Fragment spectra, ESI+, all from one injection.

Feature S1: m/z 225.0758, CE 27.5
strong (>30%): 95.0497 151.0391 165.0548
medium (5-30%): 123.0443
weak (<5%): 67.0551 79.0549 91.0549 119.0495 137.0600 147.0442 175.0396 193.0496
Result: Composition C11H13O5+; not identified further. (p = 1.00).
Fragment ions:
- 67.0551 C5H7+
- 91.0549 C7H7+
- 95.0497 C6H7O+
- 119.0495 C8H7O+
- 123.0443 C7H7O2+
- 147.0442 C9H7O2+ (C2H6O3 lost)
- 151.0391 C8H7O3+ (C3H6O2 lost)
- 165.0548 C9H9O3+ (C2H4O2 lost)

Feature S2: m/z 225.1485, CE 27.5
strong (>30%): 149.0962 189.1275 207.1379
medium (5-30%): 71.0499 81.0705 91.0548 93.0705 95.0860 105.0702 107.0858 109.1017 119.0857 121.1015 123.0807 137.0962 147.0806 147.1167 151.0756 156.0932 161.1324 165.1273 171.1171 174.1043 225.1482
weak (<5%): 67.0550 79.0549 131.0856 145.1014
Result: Ion C13H21O3+, likely [M+H]+ of C13H20O3; structure open. (p = 0.94).
Fragment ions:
- 67.0550 C5H7+
- 71.0499 C4H7O+
- 79.0549 C6H7+
- 81.0705 C6H9+
- 91.0548 C7H7+
- 93.0705 C7H9+
- 95.0860 C7H11+
- 105.0702 C8H9+
- 107.0858 C8H11+
- 109.1017 C8H13+
- 119.0857 C9H11+
- 121.1015 C9H13+
- 123.0807 C8H11O+
- 131.0856 C10H11+ (C3H10O3 lost)
- 137.0962 C9H13O+ (C4H8O2 lost)
- 145.1014 C11H13+ (C2H8O3 lost)
- 147.0806 C10H11O+ (C3H10O2 lost)
- 147.1167 C11H15+ (C2H6O3 lost)
- 149.0962 C10H13O+ (C3H8O2 lost)
- 151.0756 C9H11O2+ (C4H10O lost)
- 161.1324 C12H17+ (CH2O2 + H2O lost)
- 165.1273 C11H17O+ (C2H4O2 lost)
- 171.1171 C13H15+ (3 H2O lost)
- 189.1275 C13H17O+ (2 H2O lost)
- 207.1379 C13H19O2+ (H2O lost)
- 225.1482 C13H21O3+ precursor

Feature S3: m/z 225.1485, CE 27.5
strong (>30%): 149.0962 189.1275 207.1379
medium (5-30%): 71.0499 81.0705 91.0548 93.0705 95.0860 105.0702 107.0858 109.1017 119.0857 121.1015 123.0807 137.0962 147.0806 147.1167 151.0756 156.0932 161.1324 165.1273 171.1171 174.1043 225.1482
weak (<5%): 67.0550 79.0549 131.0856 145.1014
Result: Ion C13H21O3+, likely [M+H]+ of C13H20O3; structure open. (p = 0.94).
Fragment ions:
- 67.0550 C5H7+
- 71.0499 C4H7O+
- 79.0549 C6H7+
- 81.0705 C6H9+
- 91.0548 C7H7+
- 93.0705 C7H9+
- 95.0860 C7H11+
- 105.0702 C8H9+
- 107.0858 C8H11+
- 109.1017 C8H13+
- 119.0857 C9H11+
- 121.1015 C9H13+
- 123.0807 C8H11O+
- 131.0856 C10H11+ (C3H10O3 lost)
- 137.0962 C9H13O+ (C4H8O2 lost)
- 145.1014 C11H13+ (C2H8O3 lost)
- 147.0806 C10H11O+ (C3H10O2 lost)
- 147.1167 C11H15+ (C2H6O3 lost)
- 149.0962 C10H13O+ (C3H8O2 lost)
- 151.0756 C9H11O2+ (C4H10O lost)
- 161.1324 C12H17+ (CH2O2 + H2O lost)
- 165.1273 C11H17O+ (C2H4O2 lost)
- 171.1171 C13H15+ (3 H2O lost)
- 189.1275 C13H17O+ (2 H2O lost)
- 207.1379 C13H19O2+ (H2O lost)
- 225.1482 C13H21O3+ precursor

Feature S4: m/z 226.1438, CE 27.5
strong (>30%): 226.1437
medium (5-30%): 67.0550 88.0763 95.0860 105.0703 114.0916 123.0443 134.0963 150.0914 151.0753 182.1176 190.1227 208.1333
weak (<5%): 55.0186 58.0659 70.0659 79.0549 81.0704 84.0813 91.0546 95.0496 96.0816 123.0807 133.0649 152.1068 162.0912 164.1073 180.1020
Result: Ion C12H20NO3+, likely [M+H]+ of C12H19NO3; structure open. (p = 0.91).
Fragment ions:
- 55.0186 C3H3O+
- 58.0659 C3H8N+
- 67.0550 C5H7+
- 70.0659 C4H8N+
- 79.0549 C6H7+
- 81.0704 C6H9+
- 84.0813 C5H10N+
- 88.0763 C4H10NO+
- 91.0546 C7H7+
- 95.0496 C6H7O+
- 95.0860 C7H11+
- 96.0816 C6H10N+
- 105.0703 C8H9+
- 114.0916 C6H12NO+
- 123.0443 C7H7O2+
- 123.0807 C8H11O+
- 133.0649 C9H9O+ (C3H11NO2 lost)
- 134.0963 C9H12N+ (C3H8O3 lost)
- 150.0914 C9H12NO+ (C3H8O2 lost)
- 151.0753 C9H11O2+ (C3H9NO lost)
- 152.1068 C9H14NO+ (C3H6O2 lost)
- 162.0912 C10H12NO+ (C2H8O2 lost)
- 164.1073 C10H14NO+ (C2H6O2 lost)
- 180.1020 C10H14NO2+ (C2H6O lost)
- 182.1176 C10H16NO2+ (C2H4O lost)
- 190.1227 C12H16NO+ (2 H2O lost)
- 208.1333 C12H18NO2+ (H2O lost)
- 226.1437 C12H20NO3+ precursor
Chance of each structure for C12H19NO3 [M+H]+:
- CC1=CC(=CCCCNCCCO)OC1=O (in silico), p=0.20
- none of these, p=0.80

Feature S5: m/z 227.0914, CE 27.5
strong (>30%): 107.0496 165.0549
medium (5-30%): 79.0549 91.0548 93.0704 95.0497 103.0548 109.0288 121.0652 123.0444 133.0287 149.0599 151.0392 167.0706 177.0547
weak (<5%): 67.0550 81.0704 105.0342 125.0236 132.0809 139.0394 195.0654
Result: Ion C11H15O5+, likely [M+H]+ of C11H14O5; structure open. (p = 0.95).
Fragment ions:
- 79.0549 C6H7+
- 91.0548 C7H7+
- 93.0704 C7H9+
- 95.0497 C6H7O+
- 103.0548 C8H7+
- 107.0496 C7H7O+
- 109.0288 C6H5O2+
- 121.0652 C8H9O+
- 123.0444 C7H7O2+
- 125.0236 C6H5O3+
- 133.0287 C8H5O2+ (C3H10O3 lost)
- 139.0394 C7H7O3+ (C4H8O2 lost)
- 149.0599 C9H9O2+ (C2H6O3 lost)
- 151.0392 C8H7O3+ (C3H8O2 lost)
- 165.0549 C9H9O3+ (C2H6O2 lost)
- 167.0706 C9H11O3+ (C2H4O2 lost)
- 177.0547 C10H9O3+ (CH6O2 lost)
Chance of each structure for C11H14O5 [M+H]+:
- Sarracenin, COC(=O)C1=COC2OC3CC1C2C(C)O3, p=0.27
- COC(=O)C1=COC(C)C(C=O)C1CC=O, p=0.04
- COC(=O)C1=COC2OC3OC(C)CC2C13, p=0.04
- none of these, p=0.65

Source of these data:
Species named by the depositors: Stemona japonica
Mass spectrometer: Q Exactive
Dataset: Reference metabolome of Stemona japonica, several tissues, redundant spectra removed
